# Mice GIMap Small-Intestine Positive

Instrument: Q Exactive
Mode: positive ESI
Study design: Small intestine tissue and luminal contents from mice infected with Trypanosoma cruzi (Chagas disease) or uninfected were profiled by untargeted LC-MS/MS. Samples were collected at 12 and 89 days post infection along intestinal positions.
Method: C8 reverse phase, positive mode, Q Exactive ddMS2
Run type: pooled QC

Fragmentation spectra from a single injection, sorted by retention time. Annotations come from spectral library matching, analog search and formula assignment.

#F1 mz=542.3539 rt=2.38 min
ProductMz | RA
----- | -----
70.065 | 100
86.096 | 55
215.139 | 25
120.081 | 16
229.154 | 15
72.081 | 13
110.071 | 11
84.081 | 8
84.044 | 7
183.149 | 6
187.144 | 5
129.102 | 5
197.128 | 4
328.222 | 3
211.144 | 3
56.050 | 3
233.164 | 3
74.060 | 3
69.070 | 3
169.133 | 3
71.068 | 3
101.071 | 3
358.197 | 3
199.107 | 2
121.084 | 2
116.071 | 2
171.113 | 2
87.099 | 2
Ion C26H48N5O7+, likely [M+H]+ of C26H47N5O7; structure open. Likely class: Polypeptides. (p = 0.96).
Assigned peaks: m/z 70.065 C4H8N+; m/z 72.081 C4H10N+; m/z 84.044 C4H6NO+; m/z 84.081 C5H10N+; m/z 86.096 C5H12N+; m/z 110.071 C5H8N3+; m/z 120.081 C8H10N+; m/z 129.102 C6H13N2O+; m/z 183.149 C10H19N2O+; m/z 187.144 C9H19N2O2+; m/z 215.139 C10H19N2O3+; m/z 229.154 C11H21N2O3+

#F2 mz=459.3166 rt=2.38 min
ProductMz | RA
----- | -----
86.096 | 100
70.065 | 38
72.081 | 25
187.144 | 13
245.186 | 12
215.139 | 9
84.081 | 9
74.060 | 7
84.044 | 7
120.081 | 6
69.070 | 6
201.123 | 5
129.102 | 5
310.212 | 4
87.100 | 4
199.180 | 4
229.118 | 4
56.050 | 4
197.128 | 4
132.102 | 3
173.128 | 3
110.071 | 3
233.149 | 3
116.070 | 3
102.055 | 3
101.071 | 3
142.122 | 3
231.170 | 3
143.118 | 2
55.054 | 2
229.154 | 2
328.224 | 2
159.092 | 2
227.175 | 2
Ion C22H43N4O6+, likely [M+H]+ of C22H42N4O6; structure open. (p = 0.97).
Assigned peaks: m/z 69.070 C5H9+; m/z 70.065 C4H8N+; m/z 72.081 C4H10N+; m/z 74.060 C3H8NO+; m/z 84.044 C4H6NO+; m/z 84.081 C5H10N+; m/z 86.096 C5H12N+; m/z 120.081 C8H10N+; m/z 129.102 C6H13N2O+; m/z 187.144 C9H19N2O2+; m/z 199.180 C11H23N2O+; m/z 201.123 C9H17N2O3+; m/z 215.139 C10H19N2O3+; m/z 245.186 C12H25N2O3+; m/z 310.212 C16H28N3O3+

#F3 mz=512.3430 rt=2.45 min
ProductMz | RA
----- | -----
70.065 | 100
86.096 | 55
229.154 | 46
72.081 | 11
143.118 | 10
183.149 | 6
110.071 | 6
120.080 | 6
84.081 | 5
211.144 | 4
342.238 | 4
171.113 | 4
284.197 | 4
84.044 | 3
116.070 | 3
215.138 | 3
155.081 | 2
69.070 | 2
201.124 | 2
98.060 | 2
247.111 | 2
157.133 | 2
Ion C25H46N5O6+, likely [M+H]+ of C25H45N5O6; structure open. (p = 0.94).
Assigned peaks: m/z 70.065 C4H8N+; m/z 72.081 C4H10N+; m/z 84.081 C5H10N+; m/z 86.096 C5H12N+; m/z 110.071 C5H8N3+; m/z 120.080 C8H10N+; m/z 143.118 C7H15N2O+; m/z 183.149 C10H19N2O+; m/z 211.144 C11H19N2O2+; m/z 229.154 C11H21N2O3+; m/z 342.238 C17H32N3O4+

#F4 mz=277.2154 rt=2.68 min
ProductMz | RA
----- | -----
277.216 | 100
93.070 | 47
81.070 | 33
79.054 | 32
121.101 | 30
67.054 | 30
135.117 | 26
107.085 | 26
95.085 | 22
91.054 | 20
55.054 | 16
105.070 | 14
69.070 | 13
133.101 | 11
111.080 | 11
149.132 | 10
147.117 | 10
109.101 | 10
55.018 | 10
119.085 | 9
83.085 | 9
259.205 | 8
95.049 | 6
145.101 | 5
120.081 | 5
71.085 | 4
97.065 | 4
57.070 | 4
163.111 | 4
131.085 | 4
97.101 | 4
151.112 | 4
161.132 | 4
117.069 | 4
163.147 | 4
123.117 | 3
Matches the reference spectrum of FA 18:4: C18H28O2, ion [M+H]+. Belongs to fatty acid.
Assigned peaks: m/z 55.054 C4H7+; m/z 57.070 C4H9+; m/z 67.054 C5H7+; m/z 69.070 C5H9+; m/z 71.085 C5H11+; m/z 79.054 C6H7+; m/z 81.070 C6H9+; m/z 83.085 C6H11+; m/z 91.054 C7H7+; m/z 93.070 C7H9+; m/z 95.049 C6H7O+; m/z 95.085 C7H11+; m/z 97.065 C6H9O+; m/z 97.101 C7H13+; m/z 105.070 C8H9+; m/z 107.085 C8H11+; m/z 109.101 C8H13+; m/z 111.080 C7H11O+; m/z 117.069 C9H9+; m/z 119.085 C9H11+; m/z 121.101 C9H13+; m/z 123.117 C9H15+; m/z 131.085 C10H11+; m/z 133.101 C10H13+; m/z 135.117 C10H15+; m/z 145.101 C11H13+; m/z 147.117 C11H15+; m/z 149.132 C11H17+; m/z 151.112 C10H15O+; m/z 161.132 C12H17+; m/z 163.147 C12H19+; m/z 259.205 C18H27O+; m/z 277.216 precursor

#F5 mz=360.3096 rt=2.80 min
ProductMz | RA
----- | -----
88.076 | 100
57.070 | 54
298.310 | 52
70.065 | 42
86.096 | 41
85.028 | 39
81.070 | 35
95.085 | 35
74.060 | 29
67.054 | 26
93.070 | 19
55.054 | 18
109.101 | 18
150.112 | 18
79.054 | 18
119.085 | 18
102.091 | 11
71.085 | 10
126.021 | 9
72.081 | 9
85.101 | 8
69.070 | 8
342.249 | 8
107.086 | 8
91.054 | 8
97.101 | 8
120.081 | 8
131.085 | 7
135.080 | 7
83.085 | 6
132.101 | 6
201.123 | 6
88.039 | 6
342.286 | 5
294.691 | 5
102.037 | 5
Composition C20H42NO4+; not identified further. (p = 0.92).
Assigned peaks: m/z 55.054 C4H7+; m/z 57.070 C4H9+; m/z 67.054 C5H7+; m/z 69.070 C5H9+; m/z 71.085 C5H11+; m/z 79.054 C6H7+; m/z 81.070 C6H9+; m/z 83.085 C6H11+; m/z 85.028 C4H5O2+; m/z 85.101 C6H13+; m/z 91.054 C7H7+; m/z 93.070 C7H9+; m/z 95.085 C7H11+; m/z 97.101 C7H13+; m/z 107.086 C8H11+; m/z 109.101 C8H13+; m/z 119.085 C9H11+; m/z 131.085 C10H11+; m/z 135.080 C9H11O+; m/z 150.112 C6H16NO3+; m/z 298.310 C19H40NO+

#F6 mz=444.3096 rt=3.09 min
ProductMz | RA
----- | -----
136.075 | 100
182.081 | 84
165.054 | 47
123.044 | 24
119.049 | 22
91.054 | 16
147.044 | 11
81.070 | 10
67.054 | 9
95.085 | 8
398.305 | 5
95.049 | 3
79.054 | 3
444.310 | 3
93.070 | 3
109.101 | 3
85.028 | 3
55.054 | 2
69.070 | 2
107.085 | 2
Composition C27H42NO4+; not identified further. Likely class: Carboxylic acids and derivatives. May be an in-source fragment. (p = 1.00).
Assigned peaks: m/z 67.054 C5H7+; m/z 81.070 C6H9+; m/z 91.054 C7H7+; m/z 95.085 C7H11+; m/z 119.049 C8H7O+; m/z 123.044 C7H7O2+; m/z 136.075 C8H10NO+; m/z 147.044 C9H7O2+; m/z 165.054 C9H9O3+; m/z 182.081 C9H12NO3+; m/z 398.305 C26H40NO2+; m/z 444.310 precursor

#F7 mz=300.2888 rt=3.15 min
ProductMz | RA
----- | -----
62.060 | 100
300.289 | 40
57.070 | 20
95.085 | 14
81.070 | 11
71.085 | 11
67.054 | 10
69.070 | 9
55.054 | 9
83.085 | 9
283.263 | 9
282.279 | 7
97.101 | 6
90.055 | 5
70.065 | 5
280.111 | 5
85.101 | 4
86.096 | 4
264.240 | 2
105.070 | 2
[M+H]+ of NAE 16:0, C18H37NO2 (rule-based lipid annotation).
Assigned peaks: m/z 55.054 C4H7+; m/z 57.070 C4H9+; m/z 62.060 C2H8NO+; m/z 67.054 C5H7+; m/z 69.070 C5H9+; m/z 70.065 C4H8N+; m/z 71.085 C5H11+; m/z 81.070 C6H9+; m/z 83.085 C6H11+; m/z 85.101 C6H13+; m/z 90.055 C3H8NO2+; m/z 95.085 C7H11+; m/z 97.101 C7H13+; m/z 282.279 C18H36NO+; m/z 283.263 C18H35O2+; m/z 300.289 precursor

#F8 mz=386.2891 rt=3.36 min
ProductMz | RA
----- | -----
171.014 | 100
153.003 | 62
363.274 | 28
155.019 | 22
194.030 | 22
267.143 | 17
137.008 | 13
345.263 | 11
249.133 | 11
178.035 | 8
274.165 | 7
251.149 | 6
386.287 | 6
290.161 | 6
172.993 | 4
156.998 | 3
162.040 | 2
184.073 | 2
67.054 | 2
No confident match or formula.

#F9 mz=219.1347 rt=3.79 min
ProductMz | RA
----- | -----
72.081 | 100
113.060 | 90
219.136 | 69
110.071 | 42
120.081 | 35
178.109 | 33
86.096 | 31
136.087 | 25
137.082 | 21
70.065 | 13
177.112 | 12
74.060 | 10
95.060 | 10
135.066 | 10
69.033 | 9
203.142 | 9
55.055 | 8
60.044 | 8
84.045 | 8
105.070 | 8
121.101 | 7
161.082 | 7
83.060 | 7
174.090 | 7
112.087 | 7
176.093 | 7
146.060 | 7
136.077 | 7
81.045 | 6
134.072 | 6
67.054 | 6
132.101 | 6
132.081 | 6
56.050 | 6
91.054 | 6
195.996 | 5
Composition C10H15N6+; not identified further. Another ion of the same compound would help confirm this. (p = 0.91).
Assigned peaks: m/z 55.055 C4H7+; m/z 56.050 C3H6N+; m/z 67.054 C5H7+; m/z 70.065 C4H8N+; m/z 72.081 C4H10N+; m/z 81.045 C4H5N2+; m/z 83.060 C4H7N2+; m/z 86.096 C5H12N+; m/z 95.060 C5H7N2+; m/z 110.071 C5H8N3+; m/z 112.087 C5H10N3+; m/z 134.072 C7H8N3+; m/z 135.066 C6H7N4+; m/z 136.087 C7H10N3+; m/z 137.082 C6H9N4+; m/z 161.082 C8H9N4+; m/z 176.093 C8H10N5+; m/z 178.109 C8H12N5+; m/z 219.136 precursor

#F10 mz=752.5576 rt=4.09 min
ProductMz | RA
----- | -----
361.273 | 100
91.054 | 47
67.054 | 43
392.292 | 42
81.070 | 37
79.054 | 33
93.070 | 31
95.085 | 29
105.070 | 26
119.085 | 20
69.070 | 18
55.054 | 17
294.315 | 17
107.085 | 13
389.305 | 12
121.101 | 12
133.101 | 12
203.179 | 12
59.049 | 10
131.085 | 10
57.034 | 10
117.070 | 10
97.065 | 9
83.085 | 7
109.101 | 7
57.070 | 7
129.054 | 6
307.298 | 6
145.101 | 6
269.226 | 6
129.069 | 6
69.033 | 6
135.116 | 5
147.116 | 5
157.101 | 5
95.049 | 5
Tentative: PE O-38:5 (C43H78NO7P, [M+H]+). Only the total of carbons and double bonds is known. Compound class: ether phosphatidylethanolamine.
Assigned peaks: m/z 91.054 C7H7+; m/z 93.070 C7H9+; m/z 95.085 C7H11+; m/z 97.065 C6H9O+; m/z 105.070 C8H9+; m/z 107.085 C8H11+; m/z 109.101 C8H13+; m/z 117.070 C9H9+; m/z 119.085 C9H11+; m/z 121.101 C9H13+; m/z 129.054 C6H9O3+; m/z 129.069 C10H9+; m/z 131.085 C10H11+; m/z 133.101 C10H13+; m/z 135.116 C10H15+; m/z 145.101 C11H13+; m/z 147.116 C11H15+; m/z 157.101 C12H13+; m/z 203.179 C15H23+; m/z 269.226 C20H29+; m/z 294.315 C20H40N+; m/z 307.298 C21H39O+; m/z 361.273 C23H37O3+; m/z 389.305 C25H41O3+; m/z 392.292 C20H43NO4P+

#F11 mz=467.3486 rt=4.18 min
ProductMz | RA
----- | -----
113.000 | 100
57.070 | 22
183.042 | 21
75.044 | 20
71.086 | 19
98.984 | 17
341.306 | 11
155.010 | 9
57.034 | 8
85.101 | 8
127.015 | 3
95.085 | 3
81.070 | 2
Ion C24H52O6P+, likely [M+H]+ of C24H51O6P; structure open. Likely class: Glycerophospholipids. (p = 0.92).
Assigned peaks: m/z 57.034 C3H5O+; m/z 57.070 C4H9+; m/z 71.086 C5H11+; m/z 75.044 C3H7O2+; m/z 85.101 C6H13+; m/z 98.984 H4O4P+; m/z 113.000 CH6O4P+; m/z 155.010 C3H8O5P+; m/z 183.042 C5H12O5P+; m/z 341.306 C21H41O3+
Structure candidates for C24H51O6P [M+H]+, most likely first: CCCCCCCCCCCCCCCCCCCCOCC(O)COP(=O)(O)OC (in silico), p=0.16; COP(=O)(O)OCC(O)COCCC(C)CCCC(C)CCCC(C)CCCC(C)C (in silico), p=0.06; none of these, p=0.78

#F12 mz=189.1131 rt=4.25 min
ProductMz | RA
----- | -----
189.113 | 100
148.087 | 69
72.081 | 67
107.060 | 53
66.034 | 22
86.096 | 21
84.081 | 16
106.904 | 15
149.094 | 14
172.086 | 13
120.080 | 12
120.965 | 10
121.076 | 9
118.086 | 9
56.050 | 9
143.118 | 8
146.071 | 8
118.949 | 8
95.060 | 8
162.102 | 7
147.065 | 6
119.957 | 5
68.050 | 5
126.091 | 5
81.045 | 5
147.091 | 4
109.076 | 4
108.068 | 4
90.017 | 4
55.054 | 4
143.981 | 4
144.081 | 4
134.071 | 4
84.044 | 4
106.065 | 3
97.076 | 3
Best ion formula, uncertain: C10H13N4+. (p = 0.65).
Assigned peaks: m/z 55.054 C4H7+; m/z 56.050 C3H6N+; m/z 66.034 C4H4N+; m/z 68.050 C4H6N+; m/z 72.081 C4H10N+; m/z 81.045 C4H5N2+; m/z 84.081 C5H10N+; m/z 95.060 C5H7N2+; m/z 97.076 C5H9N2+; m/z 106.065 C7H8N+; m/z 107.060 C6H7N2+; m/z 109.076 C6H9N2+; m/z 120.080 C8H10N+; m/z 121.076 C7H9N2+; m/z 134.071 C7H8N3+; m/z 146.071 C8H8N3+; m/z 147.091 C9H11N2+; m/z 148.087 C8H10N3+; m/z 149.094 C8H11N3+•; m/z 162.102 C9H12N3+; m/z 172.086 C10H10N3+; m/z 189.113 precursor

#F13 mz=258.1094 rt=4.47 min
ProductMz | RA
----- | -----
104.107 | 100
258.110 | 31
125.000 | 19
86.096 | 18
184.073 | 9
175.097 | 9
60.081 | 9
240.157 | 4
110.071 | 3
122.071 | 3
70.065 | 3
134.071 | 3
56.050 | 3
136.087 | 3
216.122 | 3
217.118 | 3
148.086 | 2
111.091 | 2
C8H21NO6P, seen as [M]+. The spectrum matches Glycero-3-phosphocholine, C(COP(=O)(O)OCC(O)CO)[N+](C)(C)C (MSI level 2). Belongs to Glycerophospholipids.
Assigned peaks: m/z 60.081 C3H10N+; m/z 86.096 C5H12N+; m/z 104.107 C5H14NO+; m/z 125.000 C2H6O4P+; m/z 184.073 C5H15NO4P+; m/z 258.110 precursor

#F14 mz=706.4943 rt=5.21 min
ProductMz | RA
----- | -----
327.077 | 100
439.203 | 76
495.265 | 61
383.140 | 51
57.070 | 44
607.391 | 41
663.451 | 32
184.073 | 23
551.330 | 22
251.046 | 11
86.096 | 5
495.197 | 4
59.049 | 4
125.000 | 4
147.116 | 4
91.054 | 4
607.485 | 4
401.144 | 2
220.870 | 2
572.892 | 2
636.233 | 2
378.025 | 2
No confident match or formula.

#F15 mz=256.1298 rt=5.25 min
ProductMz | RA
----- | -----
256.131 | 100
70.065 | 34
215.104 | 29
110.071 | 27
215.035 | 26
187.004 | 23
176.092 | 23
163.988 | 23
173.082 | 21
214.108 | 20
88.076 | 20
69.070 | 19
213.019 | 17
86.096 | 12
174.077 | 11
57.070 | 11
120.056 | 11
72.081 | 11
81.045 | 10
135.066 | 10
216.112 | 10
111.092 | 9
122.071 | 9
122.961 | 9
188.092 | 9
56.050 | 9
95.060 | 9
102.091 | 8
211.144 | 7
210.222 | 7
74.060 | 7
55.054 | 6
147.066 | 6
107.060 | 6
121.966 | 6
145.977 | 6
Composition C12H14N7+; not identified further. Another ion of the same compound would help confirm this. (p = 0.93).
Assigned peaks: m/z 55.054 C4H7+; m/z 56.050 C3H6N+; m/z 57.070 C4H9+; m/z 69.070 C5H9+; m/z 70.065 C4H8N+; m/z 72.081 C4H10N+; m/z 81.045 C4H5N2+; m/z 95.060 C5H7N2+; m/z 107.060 C6H7N2+; m/z 110.071 C5H8N3+; m/z 111.092 C6H11N2+; m/z 120.056 C6H6N3+; m/z 122.071 C6H8N3+; m/z 135.066 C6H7N4+; m/z 147.066 C7H7N4+; m/z 173.082 C9H9N4+; m/z 174.077 C8H8N5+; m/z 176.092 C8H10N5+; m/z 188.092 C9H10N5+; m/z 214.108 C11H12N5+; m/z 215.104 C10H11N6+; m/z 216.112 C10H12N6+•; m/z 256.131 precursor
